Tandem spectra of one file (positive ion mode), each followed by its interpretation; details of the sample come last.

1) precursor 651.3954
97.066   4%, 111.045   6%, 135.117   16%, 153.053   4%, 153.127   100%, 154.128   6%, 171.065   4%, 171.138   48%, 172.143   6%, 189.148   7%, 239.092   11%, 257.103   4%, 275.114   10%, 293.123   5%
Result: Composition C32H59O13+; not identified further. Likely class: Fatty Acyls. (p = 1.00). It comes off at 5.0 min.
Peak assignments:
  293.123 C12H21O8+
  275.114 C12H19O7+
  257.103 C12H17O6+
  239.092 C12H15O5+
  189.148 C10H21O3+
  171.138 C10H19O2+
  171.065 C8H11O4+
  153.127 C10H17O+
  135.117 C10H15+
  111.045 C6H7O2+
  97.066 C6H9O+

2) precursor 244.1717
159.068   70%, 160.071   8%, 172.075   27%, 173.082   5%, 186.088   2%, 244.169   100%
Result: Best structure, with high confidence: HHQ, CCCCCCCc1cc(=O)c2ccccc2[nH]1 (C16H21NO, [M+H]+). Likely class: Quinolines and derivatives. (p = 1.00). It comes off at 3.9 min.
Peak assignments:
  244.169 C16H22NO+ (precursor)
  172.075 C11H10NO+ from *CCc1cc(=O)c2ccccc2[nH]1
Possible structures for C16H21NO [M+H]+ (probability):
  HHQ, CCCCCCCc1cc(=O)c2ccccc2[nH]1: 1.00
  not listed: 0.00

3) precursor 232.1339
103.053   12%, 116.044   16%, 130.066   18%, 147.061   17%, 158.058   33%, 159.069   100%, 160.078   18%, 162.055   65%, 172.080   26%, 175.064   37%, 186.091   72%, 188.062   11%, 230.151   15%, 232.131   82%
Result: C14H18NO2+; most likely C14H17NO2 as [M+H]+. No structure assigned. Likely class: Quinolines and derivatives. (p = 0.93). It comes off at 3.4 min.
Peak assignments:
  232.131 C14H18NO2+ (precursor)
  186.091 C12H12NO+ (loss of C2H6O)
  162.055 C9H8NO2+ (loss of C5H10)
  130.066 C9H8N+ (loss of C5H10O2)
  103.053 C8H7+ (loss of C6H11NO2)
Possible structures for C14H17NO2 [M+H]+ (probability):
  1-hydroxy-2-pentylquinolin-4-one, CCCCCc1cc(=O)c2ccccc2n1O: 0.50
  not listed: 0.50

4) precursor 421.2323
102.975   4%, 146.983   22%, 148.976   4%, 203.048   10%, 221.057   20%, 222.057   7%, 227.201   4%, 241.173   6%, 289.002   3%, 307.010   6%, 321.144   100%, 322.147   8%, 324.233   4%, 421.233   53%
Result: C18H39NaO7P+; most likely C18H39O7P as [M+Na]+. No structure assigned. Likely class: Organic phosphoric acids and derivatives. (p = 0.96). It comes off at 5.1 min.
Peak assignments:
  421.233 C18H39NaO7P+ (precursor)
  321.144 C12H27NaO6P+ (loss of C6H12O)
Possible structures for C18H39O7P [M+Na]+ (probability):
  Tri(butoxyethyl)phosphate, CCCCOCCOP(=O)(OCCOCCCC)OCCOCCCC: 0.17
  not listed: 0.83

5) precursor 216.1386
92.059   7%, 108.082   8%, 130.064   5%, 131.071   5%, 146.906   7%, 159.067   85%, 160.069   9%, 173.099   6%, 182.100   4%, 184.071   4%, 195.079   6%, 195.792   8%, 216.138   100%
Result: C14H18NO+; most likely C14H17NO as [M+H]+. No structure assigned. Likely class: Quinolines and derivatives. (p = 0.95). It comes off at 3.2 min.
Peak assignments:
  216.138 C14H18NO+ (precursor)
  130.064 C9H8N+ (loss of C5H10O)
  108.082 C7H10N+ (loss of C7H8O)
Possible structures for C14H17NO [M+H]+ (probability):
  Pseudane V, CCCCCc1cc(=O)c2ccccc2[nH]1: 0.04
  5-pentylquinolin-8-ol, CCCCCc1ccc(O)c2ncccc12: 0.03
  2-isopentylquinoline-4-one, CC(C)CCc1cc(=O)c2ccccc2[nH]1: 0.03
  not listed: 0.90

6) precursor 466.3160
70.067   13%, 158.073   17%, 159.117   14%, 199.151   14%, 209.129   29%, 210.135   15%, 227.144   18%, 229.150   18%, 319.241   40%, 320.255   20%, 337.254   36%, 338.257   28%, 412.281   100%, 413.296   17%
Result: Composition C26H44NO6+; not identified further. Likely class: Steroids and steroid derivatives. (p = 0.98). It comes off at 3.6 min.
Peak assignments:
  338.257 C16H36NO6+ (loss of C10H8)
  337.254 C24H33O+ (loss of C2H11NO5)
  319.241 C24H31+ (loss of C2H13NO6)
  227.144 C16H19O+
  210.135 C8H20NO5+
  159.117 C12H15+

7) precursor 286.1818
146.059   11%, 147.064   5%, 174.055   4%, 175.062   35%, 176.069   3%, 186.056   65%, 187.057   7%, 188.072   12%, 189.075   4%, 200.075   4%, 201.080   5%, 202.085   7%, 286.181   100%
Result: C18H24NO2+; most likely C18H23NO2 as [M+H]+. No structure assigned. Likely class: Quinolines and derivatives. (p = 0.95). It comes off at 4.9 min.
Peak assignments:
  286.181 C18H24NO2+ (precursor)
  202.085 C12H12NO2+ (loss of C6H12)
  188.072 C11H10NO2+ (loss of C7H14)
  186.056 C11H8NO2+ (loss of C7H16)
  176.069 C10H10NO2+ (loss of C8H14)
  174.055 C10H8NO2+ (loss of C8H16)
  146.059 C9H8NO+ (loss of C9H16O)
Possible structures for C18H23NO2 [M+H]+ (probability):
  1-hydroxy-2-(non-1-en-1-yl)quinolin-4-one, CCCCCCCC=Cc1cc(=O)c2ccccc2n1O: 0.30
  CCCCCCCC=Cc1[nH]c2ccccc2c(=O)c1O (in silico): 0.12
  not listed: 0.58

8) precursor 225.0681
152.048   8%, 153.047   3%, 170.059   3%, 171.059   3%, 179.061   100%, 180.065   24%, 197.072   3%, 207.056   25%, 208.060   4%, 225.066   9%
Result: Best structure, with high confidence: phenazine-1-carboxylic acid, O=C(O)c1cccc2nc3ccccc3nc12 (C13H8N2O2, [M+H]+). Likely class: Diazanaphthalenes. (p = 0.96). It comes off at 3.4 min.
Peak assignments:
  225.066 C13H9N2O2+ (precursor)
  207.056 C13H7N2O+ (loss of H2O)
  179.061 C12H7N2+ (loss of CH2O2)
  152.048 C11H6N+ (loss of C2H3NO2)
Possible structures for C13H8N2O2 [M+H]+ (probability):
  phenazine-1-carboxylic acid, O=C(O)c1cccc2nc3ccccc3nc12: 0.96
  not listed: 0.04

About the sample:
Sample origin: Pseudomonas aeruginosa
Mass spectrometer: microTOF LC
Preparation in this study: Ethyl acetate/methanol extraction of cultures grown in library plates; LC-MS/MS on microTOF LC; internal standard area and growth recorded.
Extract: ethyl acetate/methanol
Strain: PA14
Genotype: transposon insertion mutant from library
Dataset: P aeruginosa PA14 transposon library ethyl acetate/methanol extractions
Keywords: proteomics
